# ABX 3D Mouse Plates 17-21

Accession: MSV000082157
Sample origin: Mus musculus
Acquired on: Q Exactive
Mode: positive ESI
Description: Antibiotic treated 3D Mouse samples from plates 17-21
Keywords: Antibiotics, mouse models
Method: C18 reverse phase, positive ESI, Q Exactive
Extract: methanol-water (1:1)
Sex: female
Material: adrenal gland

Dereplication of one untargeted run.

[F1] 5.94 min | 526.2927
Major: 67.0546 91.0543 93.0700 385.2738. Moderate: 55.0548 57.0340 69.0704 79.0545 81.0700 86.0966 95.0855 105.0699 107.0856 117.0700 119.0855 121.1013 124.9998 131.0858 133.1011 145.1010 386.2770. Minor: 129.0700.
[M+H]+ of LPE 22:6, C27H44NO7P (rule-based lipid annotation).
Annotated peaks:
- 55.0548: C4H7+
- 57.0340: C3H5O+
- 67.0546: C5H7+
- 69.0704: C5H9+
- 79.0545: C6H7+
- 81.0700: C6H9+
- 91.0543: C7H7+
- 93.0700: C7H9+
- 95.0855: C7H11+
- 105.0699: C8H9+
- 107.0856: C8H11+
- 117.0700: C9H9+
- 119.0855: C9H11+
- 121.1013: C9H13+
- 129.0700: C10H9+
- 131.0858: C10H11+
- 133.1011: C10H13+
- 145.1010: C11H13+
- 385.2738: C25H37O3+

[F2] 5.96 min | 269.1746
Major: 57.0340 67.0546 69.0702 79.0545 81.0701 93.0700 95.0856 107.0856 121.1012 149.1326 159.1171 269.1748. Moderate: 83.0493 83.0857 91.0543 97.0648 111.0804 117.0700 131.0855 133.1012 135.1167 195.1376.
Composition C15H25O4+; not identified further.
Annotated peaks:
- 57.0340: C3H5O+
- 67.0546: C5H7+
- 69.0702: C5H9+
- 79.0545: C6H7+
- 81.0701: C6H9+
- 83.0493: C5H7O+
- 83.0857: C6H11+
- 91.0543: C7H7+
- 93.0700: C7H9+
- 95.0856: C7H11+
- 97.0648: C6H9O+
- 107.0856: C8H11+
- 111.0804: C7H11O+
- 117.0700: C9H9+
- 121.1012: C9H13+
- 131.0855: C10H11+
- 133.1012: C10H13+
- 135.1167: C10H15+
- 149.1326: C11H17+
- 159.1171: C12H15+
- 195.1376: C12H19O2+
- 269.1748: C15H25O4+ precursor

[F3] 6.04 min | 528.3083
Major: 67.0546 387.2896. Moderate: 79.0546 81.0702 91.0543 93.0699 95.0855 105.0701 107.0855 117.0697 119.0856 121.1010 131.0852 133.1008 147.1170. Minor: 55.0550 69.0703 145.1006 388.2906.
Level 3: LPE 22:5 | C27H46NO7P | [M+H]+.
Annotated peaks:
- 55.0550: C4H7+
- 67.0546: C5H7+
- 69.0703: C5H9+
- 79.0546: C6H7+
- 81.0702: C6H9+
- 91.0543: C7H7+
- 93.0699: C7H9+
- 95.0855: C7H11+
- 105.0701: C8H9+
- 107.0855: C8H11+
- 117.0697: C9H9+
- 119.0856: C9H11+
- 121.1010: C9H13+
- 131.0852: C10H11+
- 133.1008: C10H13+
- 145.1006: C11H13+
- 147.1170: C11H15+
- 387.2896: C25H39O3+

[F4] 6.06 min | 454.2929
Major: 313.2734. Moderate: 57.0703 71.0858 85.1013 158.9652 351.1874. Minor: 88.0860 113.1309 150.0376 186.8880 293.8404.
Lipid: LPE 16:0 (C21H44NO7P, [M+H]+).
Annotated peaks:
- 57.0703: C4H9+
- 71.0858: C5H11+
- 85.1013: C6H13+
- 313.2734: C19H37O3+

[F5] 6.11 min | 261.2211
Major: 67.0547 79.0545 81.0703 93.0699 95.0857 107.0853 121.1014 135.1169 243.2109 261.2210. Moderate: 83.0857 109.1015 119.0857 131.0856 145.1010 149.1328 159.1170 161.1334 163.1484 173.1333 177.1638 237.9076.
Composition C18H29O+; not identified further.
Annotated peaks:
- 67.0547: C5H7+
- 79.0545: C6H7+
- 81.0703: C6H9+
- 83.0857: C6H11+
- 93.0699: C7H9+
- 95.0857: C7H11+
- 107.0853: C8H11+
- 109.1015: C8H13+
- 119.0857: C9H11+
- 121.1014: C9H13+
- 131.0856: C10H11+
- 135.1169: C10H15+
- 145.1010: C11H13+
- 149.1328: C11H17+
- 159.1170: C12H15+
- 161.1334: C12H17+
- 163.1484: C12H19+
- 173.1333: C13H17+
- 177.1638: C13H21+
- 243.2109: C18H27+
- 261.2210: C18H29O+ precursor

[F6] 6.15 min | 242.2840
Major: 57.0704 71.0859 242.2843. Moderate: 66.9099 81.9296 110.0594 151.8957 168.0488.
Composition C16H36N+; not identified further.
Annotated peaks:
- 57.0704: C4H9+
- 71.0859: C5H11+
- 242.2843: C16H36N+ precursor

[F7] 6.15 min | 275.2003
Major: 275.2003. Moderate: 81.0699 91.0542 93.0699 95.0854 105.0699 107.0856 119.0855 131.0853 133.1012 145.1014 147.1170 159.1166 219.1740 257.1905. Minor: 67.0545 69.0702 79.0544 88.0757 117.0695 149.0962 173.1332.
Composition C18H27O2+; not identified further.
Annotated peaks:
- 67.0545: C5H7+
- 69.0702: C5H9+
- 79.0544: C6H7+
- 81.0699: C6H9+
- 91.0542: C7H7+
- 93.0699: C7H9+
- 95.0854: C7H11+
- 105.0699: C8H9+
- 107.0856: C8H11+
- 117.0695: C9H9+
- 119.0855: C9H11+
- 131.0853: C10H11+
- 133.1012: C10H13+
- 145.1014: C11H13+
- 147.1170: C11H15+
- 149.0962: C10H13O+
- 159.1166: C12H15+
- 173.1332: C13H17+
- 219.1740: C15H23O+
- 257.1905: C18H25O+
- 275.2003: C18H27O2+ precursor

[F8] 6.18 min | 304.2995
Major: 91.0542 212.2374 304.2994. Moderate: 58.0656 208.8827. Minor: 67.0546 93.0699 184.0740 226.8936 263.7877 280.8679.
Benzododecinium, CCCCCCCCCCCC[N+](C)(C)Cc1ccccc1 or a close isomer (C21H38N, [M]+).
Annotated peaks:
- 58.0656: C3H8N+
- 67.0546: C5H7+
- 91.0542: C7H7+
- 93.0699: C7H9+
- 212.2374: C14H30N+
- 304.2994: C21H38N+ precursor
Ranked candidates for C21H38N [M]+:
- Benzododecinium, CCCCCCCCCCCC[N+](C)(C)Cc1ccccc1 (0.95)
- none of these (0.05)
